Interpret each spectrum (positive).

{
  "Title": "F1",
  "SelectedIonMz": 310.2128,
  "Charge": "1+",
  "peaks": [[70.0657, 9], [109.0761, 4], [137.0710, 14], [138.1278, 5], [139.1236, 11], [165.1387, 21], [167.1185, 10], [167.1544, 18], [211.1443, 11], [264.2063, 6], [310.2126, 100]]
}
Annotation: The ion is C16H28N3O3+. Eluted at 3.0 min.
Peak formulas, by exact mass: m/z 70.0657 C4H8N+; m/z 109.0761 C6H9N2+; m/z 137.0710 C7H9N2O+; m/z 138.1278 C9H16N+; m/z 139.1236 C8H15N2+; m/z 165.1387 C10H17N2+; m/z 167.1185 C9H15N2O+; m/z 167.1544 C10H19N2+; m/z 211.1443 C11H19N2O2+; m/z 264.2063 C15H26N3O+; m/z 310.2126 C16H28N3O3+ (precursor)

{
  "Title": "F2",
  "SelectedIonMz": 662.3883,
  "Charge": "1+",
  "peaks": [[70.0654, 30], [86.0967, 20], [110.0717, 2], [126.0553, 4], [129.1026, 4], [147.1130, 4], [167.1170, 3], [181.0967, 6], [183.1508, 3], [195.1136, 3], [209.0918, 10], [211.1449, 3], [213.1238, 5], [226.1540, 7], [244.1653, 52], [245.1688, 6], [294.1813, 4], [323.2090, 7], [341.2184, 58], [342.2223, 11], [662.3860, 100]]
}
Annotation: The ion is C32H52N7O8+. Eluted at 3.2 min.
Peak formulas, by exact mass: m/z 70.0654 C4H8N+; m/z 86.0967 C5H12N+; m/z 110.0717 C5H8N3+; m/z 126.0553 C6H8NO2+; m/z 129.1026 C6H13N2O+; m/z 147.1130 C6H15N2O2+; m/z 167.1170 C9H15N2O+; m/z 181.0967 C9H13N2O2+; m/z 195.1136 C10H15N2O2+; m/z 209.0918 C10H13N2O3+; m/z 211.1449 C11H19N2O2+; m/z 213.1238 C10H17N2O3+; m/z 244.1653 C11H22N3O3+; m/z 294.1813 C15H24N3O3+; m/z 662.3860 C32H52N7O8+ (precursor)

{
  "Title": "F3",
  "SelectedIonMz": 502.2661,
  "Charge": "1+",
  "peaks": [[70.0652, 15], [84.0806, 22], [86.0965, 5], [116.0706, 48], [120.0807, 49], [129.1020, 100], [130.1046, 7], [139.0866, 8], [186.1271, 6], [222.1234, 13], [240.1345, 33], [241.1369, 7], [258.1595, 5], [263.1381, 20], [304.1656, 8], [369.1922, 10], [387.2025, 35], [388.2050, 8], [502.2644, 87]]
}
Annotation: Likely formula C25H35N5O6 ([M+H]+, ion C25H36N5O6+). Eluted at 3.7 min.
Structure candidates for C25H35N5O6 [M+H]+, most likely first: NCCCCC(NC(=O)C1CCC(=O)N1)C(=O)NC(Cc1ccccc1)C(=O)N1CCCC1C(=O)O (in silico) (0.20); none of these (0.80)
Peak formulas, by exact mass: m/z 70.0652 C4H8N+; m/z 84.0806 C5H10N+; m/z 86.0965 C5H12N+; m/z 116.0706 C5H10NO2+; m/z 120.0807 C8H10N+; m/z 129.1020 C6H13N2O+; m/z 139.0866 C7H11N2O+; m/z 186.1271 C13H16N+; m/z 222.1234 C11H16N3O2+; m/z 240.1345 C11H18N3O3+; m/z 258.1595 C15H20N3O+; m/z 263.1381 C14H19N2O3+; m/z 304.1656 C16H22N3O3+; m/z 369.1922 C20H25N4O3+; m/z 387.2025 C20H27N4O4+; m/z 502.2644 C25H36N5O6+ (precursor)

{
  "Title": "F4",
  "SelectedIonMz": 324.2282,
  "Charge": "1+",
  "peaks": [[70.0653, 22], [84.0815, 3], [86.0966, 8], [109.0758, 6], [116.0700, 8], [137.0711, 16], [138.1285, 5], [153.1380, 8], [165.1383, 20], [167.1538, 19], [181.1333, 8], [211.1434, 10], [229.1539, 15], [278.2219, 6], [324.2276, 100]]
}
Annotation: The ion is C17H30N3O3+. Eluted at 3.7 min.
Peak formulas, by exact mass: m/z 70.0653 C4H8N+; m/z 84.0815 C5H10N+; m/z 86.0966 C5H12N+; m/z 109.0758 C6H9N2+; m/z 116.0700 C5H10NO2+; m/z 137.0711 C7H9N2O+; m/z 138.1285 C9H16N+; m/z 153.1380 C9H17N2+; m/z 165.1383 C10H17N2+; m/z 167.1538 C10H19N2+; m/z 181.1333 C10H17N2O+; m/z 211.1434 C11H19N2O2+; m/z 229.1539 C11H21N2O3+; m/z 278.2219 C16H28N3O+; m/z 324.2276 C17H30N3O3+ (precursor)

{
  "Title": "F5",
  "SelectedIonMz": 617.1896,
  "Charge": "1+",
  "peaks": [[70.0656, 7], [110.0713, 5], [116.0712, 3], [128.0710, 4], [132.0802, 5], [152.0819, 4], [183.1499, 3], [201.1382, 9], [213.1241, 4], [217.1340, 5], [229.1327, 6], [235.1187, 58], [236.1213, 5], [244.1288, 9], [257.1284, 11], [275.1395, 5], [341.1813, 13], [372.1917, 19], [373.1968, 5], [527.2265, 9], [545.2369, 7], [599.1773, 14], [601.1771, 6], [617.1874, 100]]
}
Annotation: Formula only (level 4): C25H30F2N4O12, [M+H]+. Eluted at 3.9 min.
Peak formulas, by exact mass: m/z 70.0656 C4H8N+; m/z 110.0713 C5H8N3+; m/z 116.0712 C5H10NO2+; m/z 128.0710 C6H10NO2+; m/z 132.0802 C9H10N+; m/z 152.0819 C7H10N3O+; m/z 183.1499 C10H19N2O+; m/z 201.1382 C13H17N2+; m/z 229.1327 C14H17N2O+; m/z 244.1288 C10H18N3O4+; m/z 599.1773 C25H29F2N4O11+; m/z 617.1874 C25H31F2N4O12+ (precursor)

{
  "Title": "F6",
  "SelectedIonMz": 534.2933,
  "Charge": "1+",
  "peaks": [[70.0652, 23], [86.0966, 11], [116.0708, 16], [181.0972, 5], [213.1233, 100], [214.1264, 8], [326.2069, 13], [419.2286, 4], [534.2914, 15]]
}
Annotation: Likely formula C26H39N5O7 ([M+H]+, ion C26H40N5O7+). Eluted at 4.1 min.
Peak formulas, by exact mass: m/z 70.0652 C4H8N+; m/z 86.0966 C5H12N+; m/z 116.0708 C5H10NO2+; m/z 181.0972 C9H13N2O2+; m/z 213.1233 C10H17N2O3+; m/z 326.2069 C16H28N3O4+; m/z 419.2286 C21H31N4O5+; m/z 534.2914 C26H40N5O7+ (precursor)

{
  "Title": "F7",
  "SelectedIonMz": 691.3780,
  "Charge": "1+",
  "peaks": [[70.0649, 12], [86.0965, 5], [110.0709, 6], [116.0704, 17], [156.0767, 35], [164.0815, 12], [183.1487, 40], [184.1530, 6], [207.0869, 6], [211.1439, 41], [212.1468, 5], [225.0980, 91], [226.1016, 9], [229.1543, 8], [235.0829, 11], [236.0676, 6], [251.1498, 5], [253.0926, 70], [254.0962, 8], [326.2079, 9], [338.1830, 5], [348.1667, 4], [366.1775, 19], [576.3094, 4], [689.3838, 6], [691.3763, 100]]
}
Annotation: Likely formula C32H50N8O9 ([M+H]+, ion C32H51N8O9+). Eluted at 4.6 min.
Peak formulas, by exact mass: m/z 70.0649 C4H8N+; m/z 86.0965 C5H12N+; m/z 110.0709 C5H8N3+; m/z 116.0704 C5H10NO2+; m/z 156.0767 C6H10N3O2+; m/z 164.0815 C8H10N3O+; m/z 183.1487 C10H19N2O+; m/z 211.1439 C11H19N2O2+; m/z 225.0980 C9H13N4O3+; m/z 229.1543 C11H21N2O3+; m/z 235.0829 C10H11N4O3+; m/z 338.1830 C15H24N5O4+; m/z 691.3763 C32H51N8O9+ (precursor)

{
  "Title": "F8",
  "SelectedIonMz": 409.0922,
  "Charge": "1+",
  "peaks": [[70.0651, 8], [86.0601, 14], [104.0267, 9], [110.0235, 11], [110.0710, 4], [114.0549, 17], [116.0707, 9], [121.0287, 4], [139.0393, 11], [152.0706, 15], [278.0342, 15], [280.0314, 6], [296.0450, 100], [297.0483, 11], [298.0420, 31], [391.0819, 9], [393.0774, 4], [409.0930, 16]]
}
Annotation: Likely formula C16H22Cl2N2O6 ([M+H]+, ion C16H23Cl2N2O6+). Eluted at 4.7 min.
Structure candidates for C16H22Cl2N2O6 [M+H]+, most likely first: CC(=O)NC(C)C(=O)NC1C2CC(O)CC(O)=C2C(=O)OC1(C)C(Cl)Cl (in silico) (0.18); none of these (0.82)
Peak formulas, by exact mass: m/z 70.0651 C4H8N+; m/z 86.0601 C4H8NO+; m/z 104.0267 C4H7ClN+; m/z 110.0235 C5H4NO2+; m/z 114.0549 C5H8NO2+; m/z 116.0707 C5H10NO2+; m/z 121.0287 C7H5O2+; m/z 139.0393 C7H7O3+; m/z 152.0706 C8H10NO2+; m/z 278.0342 C11H14Cl2NO3+; m/z 296.0450 C11H16Cl2NO4+; m/z 391.0819 C16H21Cl2N2O5+; m/z 409.0930 C16H23Cl2N2O6+ (precursor)

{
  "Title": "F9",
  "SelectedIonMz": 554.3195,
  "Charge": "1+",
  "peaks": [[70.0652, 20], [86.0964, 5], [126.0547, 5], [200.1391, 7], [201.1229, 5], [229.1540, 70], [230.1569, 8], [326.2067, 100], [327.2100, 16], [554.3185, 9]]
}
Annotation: Likely formula C26H43N5O8 ([M+H]+, ion C26H44N5O8+). Class: Polypeptides. Eluted at 4.8 min.
Structure candidates for C26H43N5O8 [M+H]+, most likely first: CCC(C)C(NC(=O)C1CCCN1C(=O)C1CCCN1C(=O)C(NC(=O)C(N)CC(=O)O)C(C)CC)C(=O)O (in silico) (0.08); CCC(C)C(NC(=O)C(N)CC(=O)O)C(=O)N1CCCC1C(=O)N1CCCC1C(=O)NC(CC(C)C)C(=O)O (in silico) (0.03); none of these (0.89)
Peak formulas, by exact mass: m/z 70.0652 C4H8N+; m/z 86.0964 C5H12N+; m/z 126.0547 C6H8NO2+; m/z 200.1391 C9H18N3O2+; m/z 201.1229 C9H17N2O3+; m/z 229.1540 C11H21N2O3+; m/z 326.2067 C16H28N3O4+; m/z 554.3185 C26H44N5O8+ (precursor)

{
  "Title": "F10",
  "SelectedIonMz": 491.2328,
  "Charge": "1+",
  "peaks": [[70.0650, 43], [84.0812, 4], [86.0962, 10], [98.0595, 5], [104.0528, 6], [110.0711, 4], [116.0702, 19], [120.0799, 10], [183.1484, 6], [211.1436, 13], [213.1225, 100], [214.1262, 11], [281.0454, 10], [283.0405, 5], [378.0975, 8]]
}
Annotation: Likely formula C24H34N4O5S ([M+H]+, ion C24H35N4O5S+). Class: Polypeptides. Eluted at 5.0 min.
Structure candidates for C24H34N4O5S [M+H]+, most likely first: CSCCC(N)C(=O)NC(Cc1ccccc1)C(=O)N1CCCC1C(=O)N1CCCC1C(=O)O (in silico) (0.20); none of these (0.80)
Peak formulas, by exact mass: m/z 70.0650 C4H8N+; m/z 84.0812 C5H10N+; m/z 86.0962 C5H12N+; m/z 98.0595 C5H8NO+; m/z 104.0528 C4H10NS+; m/z 110.0711 C5H8N3+; m/z 116.0702 C5H10NO2+; m/z 120.0799 C8H10N+; m/z 183.1484 C10H19N2O+; m/z 211.1436 C11H19N2O2+; m/z 213.1225 C10H17N2O3+; m/z 281.0454 C11H11N3O4S+•

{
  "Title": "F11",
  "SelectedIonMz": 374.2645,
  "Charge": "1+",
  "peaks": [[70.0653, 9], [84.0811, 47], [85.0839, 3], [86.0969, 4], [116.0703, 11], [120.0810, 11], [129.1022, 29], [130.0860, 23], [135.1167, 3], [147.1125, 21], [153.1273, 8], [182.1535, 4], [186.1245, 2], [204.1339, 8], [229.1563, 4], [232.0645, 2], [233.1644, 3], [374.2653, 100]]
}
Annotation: Likely formula C18H35N3O5 ([M+H]+, ion C18H36N3O5+). Eluted at 5.2 min.
Structure candidates for C18H35N3O5 [M+H]+, most likely first: CCCCCCCC(O)CC(=O)NCC(=O)NC(CCCCN)C(=O)O (in silico) (0.19); none of these (0.81)
Peak formulas, by exact mass: m/z 70.0653 C4H8N+; m/z 84.0811 C5H10N+; m/z 86.0969 C5H12N+; m/z 116.0703 C5H10NO2+; m/z 120.0810 C8H10N+; m/z 129.1022 C6H13N2O+; m/z 130.0860 C6H12NO2+; m/z 135.1167 C10H15+; m/z 147.1125 C6H15N2O2+; m/z 153.1273 C10H17O+; m/z 182.1535 C11H20NO+; m/z 186.1245 C8H16N3O2+; m/z 204.1339 C8H18N3O3+; m/z 374.2653 C18H36N3O5+ (precursor)

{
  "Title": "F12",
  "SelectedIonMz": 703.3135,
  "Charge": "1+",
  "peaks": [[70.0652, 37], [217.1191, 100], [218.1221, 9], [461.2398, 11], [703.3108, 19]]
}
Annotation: Formula C39H39FN8O4 ([M+H]+), rings plus double bonds: 24. No structure assigned. Eluted at 5.6 min.
Peak formulas, by exact mass: m/z 70.0652 C4H8N+; m/z 703.3108 C39H40FN8O4+ (precursor)

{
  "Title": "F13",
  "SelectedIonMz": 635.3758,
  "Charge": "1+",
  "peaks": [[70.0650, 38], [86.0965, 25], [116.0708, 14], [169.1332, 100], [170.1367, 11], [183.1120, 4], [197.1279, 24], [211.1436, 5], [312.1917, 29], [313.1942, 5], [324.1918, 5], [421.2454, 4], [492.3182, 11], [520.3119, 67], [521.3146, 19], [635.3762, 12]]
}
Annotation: Likely formula C31H50N6O8 ([M+H]+, ion C31H51N6O8+). Eluted at 5.8 min.
Peak formulas, by exact mass: m/z 70.0650 C4H8N+; m/z 86.0965 C5H12N+; m/z 116.0708 C5H10NO2+; m/z 169.1332 C9H17N2O+; m/z 183.1120 C9H15N2O2+; m/z 197.1279 C10H17N2O2+; m/z 211.1436 C11H19N2O2+; m/z 312.1917 C15H26N3O4+; m/z 324.1918 C16H26N3O4+; m/z 421.2454 C21H33N4O5+; m/z 492.3182 C25H42N5O5+; m/z 520.3119 C26H42N5O6+; m/z 635.3762 C31H51N6O8+ (precursor)

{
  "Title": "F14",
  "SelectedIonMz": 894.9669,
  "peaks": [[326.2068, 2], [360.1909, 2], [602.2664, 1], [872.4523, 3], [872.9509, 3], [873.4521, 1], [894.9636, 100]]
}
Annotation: Unassigned. Eluted at 6.0 min.

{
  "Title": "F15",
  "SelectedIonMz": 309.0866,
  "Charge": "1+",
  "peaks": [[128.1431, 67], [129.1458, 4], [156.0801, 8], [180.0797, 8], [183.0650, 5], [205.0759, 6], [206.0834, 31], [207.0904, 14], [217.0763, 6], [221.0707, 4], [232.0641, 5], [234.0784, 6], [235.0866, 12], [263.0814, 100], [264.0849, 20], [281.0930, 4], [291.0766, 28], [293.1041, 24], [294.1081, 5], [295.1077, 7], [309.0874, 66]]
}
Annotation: Likely formula C17H12N2O4 ([M+H]+, ion C17H13N2O4+). Eluted at 6.0 min.
Structure candidates for C17H12N2O4 [M+H]+, most likely first: Flazin, O=C(O)c1cc2c([nH]c3ccccc32)c(-c2ccc(CO)o2)n1 (0.29); Chaetominedione, O=c1[nH]c(=O)c(-c2ccc(CO)o2)c2[nH]c3ccccc3cc1-2 (0.10); O=C(O)c1cccc2[nH]c(C=Cc3ccc4c(c3)OOC4)nc12 (0.08); O=C1c2ncccc2-c2[nH]c(=O)c3cc(CO)c(CO)cc3c21 (0.03); none of these (0.50)
Peak formulas, by exact mass: m/z 156.0801 C11H10N+; m/z 205.0759 C14H9N2+; m/z 206.0834 C14H10N2+•; m/z 217.0763 C15H9N2+; m/z 221.0707 C14H9N2O+; m/z 235.0866 C15H11N2O+; m/z 263.0814 C16H11N2O2+; m/z 281.0930 C16H13N2O3+; m/z 291.0766 C17H11N2O3+; m/z 309.0874 C17H13N2O4+ (precursor)

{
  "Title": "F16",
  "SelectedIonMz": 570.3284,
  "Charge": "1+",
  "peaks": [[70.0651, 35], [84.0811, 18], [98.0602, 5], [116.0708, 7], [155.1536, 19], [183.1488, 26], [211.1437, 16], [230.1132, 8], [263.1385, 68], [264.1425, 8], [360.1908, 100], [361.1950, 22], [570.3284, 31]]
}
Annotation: Likely formula C30H43N5O6 ([M+H]+, ion C30H44N5O6+). Eluted at 6.3 min.
Structure candidates for C30H43N5O6 [M+H]+, most likely first: CC(C)CC(N)C(=O)N1CCCC1C(=O)N1CCCC1C(=O)N1CCCC1C(=O)NC(Cc1ccccc1)C(=O)O (0.24); CCC(C)C(NC(=O)C1CCCN1)C(=O)N1CCCC1C(=O)N1CCCC1C(=O)NC(Cc1ccccc1)C(=O)O (in silico) (0.05); CCC(C)C(N)C(=O)N1CCCC1C(=O)N1CCCC1C(=O)N1CCCC1C(=O)NC(Cc1ccccc1)C(=O)O (in silico) (0.03); none of these (0.68)
Peak formulas, by exact mass: m/z 70.0651 C4H8N+; m/z 84.0811 C5H10N+; m/z 98.0602 C5H8NO+; m/z 116.0708 C5H10NO2+; m/z 155.1536 C9H19N2+; m/z 183.1488 C10H19N2O+; m/z 211.1437 C11H19N2O2+; m/z 230.1132 C9H16N3O4+; m/z 263.1385 C14H19N2O3+; m/z 360.1908 C19H26N3O4+; m/z 570.3284 C30H44N5O6+ (precursor)

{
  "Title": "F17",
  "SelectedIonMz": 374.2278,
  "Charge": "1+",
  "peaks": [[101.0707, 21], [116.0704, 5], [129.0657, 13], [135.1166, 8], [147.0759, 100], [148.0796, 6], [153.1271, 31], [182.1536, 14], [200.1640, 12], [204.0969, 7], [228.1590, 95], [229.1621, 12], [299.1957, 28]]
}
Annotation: Likely formula C17H31N3O6 ([M+H]+, ion C17H32N3O6+). Eluted at 6.3 min.
Structure candidates for C17H31N3O6 [M+H]+, most likely first: CCCCCCCC(O)CC(=O)NCC(=O)NC(C)C(=O)NCC(=O)O (in silico) (0.18); none of these (0.82)
Peak formulas, by exact mass: m/z 101.0707 C4H9N2O+; m/z 116.0704 C5H10NO2+; m/z 129.0657 C5H9N2O2+; m/z 135.1166 C10H15+; m/z 147.0759 C5H11N2O3+; m/z 153.1271 C10H17O+; m/z 182.1536 C11H20NO+; m/z 200.1640 C11H22NO2+; m/z 204.0969 C7H14N3O4+; m/z 228.1590 C12H22NO3+; m/z 299.1957 C15H27N2O4+

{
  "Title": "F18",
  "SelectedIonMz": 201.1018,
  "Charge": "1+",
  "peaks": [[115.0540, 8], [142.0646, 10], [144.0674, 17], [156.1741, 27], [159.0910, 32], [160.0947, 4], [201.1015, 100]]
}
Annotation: Likely formula C12H12N2O ([M+H]+, ion C12H13N2O+). Eluted at 6.3 min.
Structure candidates for C12H12N2O [M+H]+, most likely first: N-(6-methylquinolin-8-yl)acetamide, CC(=O)Nc1cc(C)cc2cccnc12 (0.41); none of these (0.59)
Peak formulas, by exact mass: m/z 115.0540 C9H7+; m/z 142.0646 C10H8N+; m/z 144.0674 C9H8N2+•; m/z 159.0910 C10H11N2+; m/z 201.1015 C12H13N2O+ (precursor)

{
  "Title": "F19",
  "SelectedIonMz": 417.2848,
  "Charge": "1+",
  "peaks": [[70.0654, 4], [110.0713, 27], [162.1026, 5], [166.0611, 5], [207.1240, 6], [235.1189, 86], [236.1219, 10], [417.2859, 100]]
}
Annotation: The ion is C23H37N4O3+. Eluted at 6.4 min.
Structure candidates for C23H38N4O4 [M+H-H2O]+, most likely first: CCCCCCCCCCCC(=O)NC(Cc1cnc[nH]1)C(=O)N1CCCC1C(=O)O (in silico) (0.23); none of these (0.77)
Peak formulas, by exact mass: m/z 70.0654 C4H8N+; m/z 110.0713 C5H8N3+; m/z 162.1026 C9H12N3+; m/z 166.0611 C7H8N3O2+; m/z 207.1240 C10H15N4O+; m/z 235.1189 C11H15N4O2+; m/z 417.2859 C23H37N4O3+ (precursor)

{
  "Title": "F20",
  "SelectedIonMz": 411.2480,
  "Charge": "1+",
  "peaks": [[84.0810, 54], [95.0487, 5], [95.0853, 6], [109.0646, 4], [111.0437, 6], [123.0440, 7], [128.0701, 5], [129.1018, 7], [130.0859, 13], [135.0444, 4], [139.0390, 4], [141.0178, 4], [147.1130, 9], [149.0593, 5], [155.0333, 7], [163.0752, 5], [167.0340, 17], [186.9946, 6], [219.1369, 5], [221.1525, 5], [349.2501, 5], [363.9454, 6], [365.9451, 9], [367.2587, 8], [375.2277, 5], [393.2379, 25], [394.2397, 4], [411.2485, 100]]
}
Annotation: Likely formula C21H34N2O6 ([M+H]+, ion C21H35N2O6+). Eluted at 6.5 min.
Peak formulas, by exact mass: m/z 84.0810 C5H10N+; m/z 95.0487 C6H7O+; m/z 95.0853 C7H11+; m/z 109.0646 C7H9O+; m/z 111.0437 C6H7O2+; m/z 123.0440 C7H7O2+; m/z 128.0701 C6H10NO2+; m/z 129.1018 C6H13N2O+; m/z 130.0859 C6H12NO2+; m/z 135.0444 C8H7O2+; m/z 139.0390 C7H7O3+; m/z 141.0178 C6H5O4+; m/z 147.1130 C6H15N2O2+; m/z 149.0593 C9H9O2+; m/z 155.0333 C7H7O4+; m/z 163.0752 C10H11O2+; m/z 167.0340 C8H7O4+; m/z 349.2501 C20H33N2O3+; m/z 367.2587 C20H35N2O4+; m/z 375.2277 C21H31N2O4+; m/z 393.2379 C21H33N2O5+; m/z 411.2485 C21H35N2O6+ (precursor)

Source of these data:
Organism or sample type: Burkholderia
Mass spectrometer: impact
This injection: time: 48 h; medium: LB; strain: Burkholderia multivorans CF-1; extract: solid-phase extraction
Data set: Burkholderia trimethoprim LB
Repository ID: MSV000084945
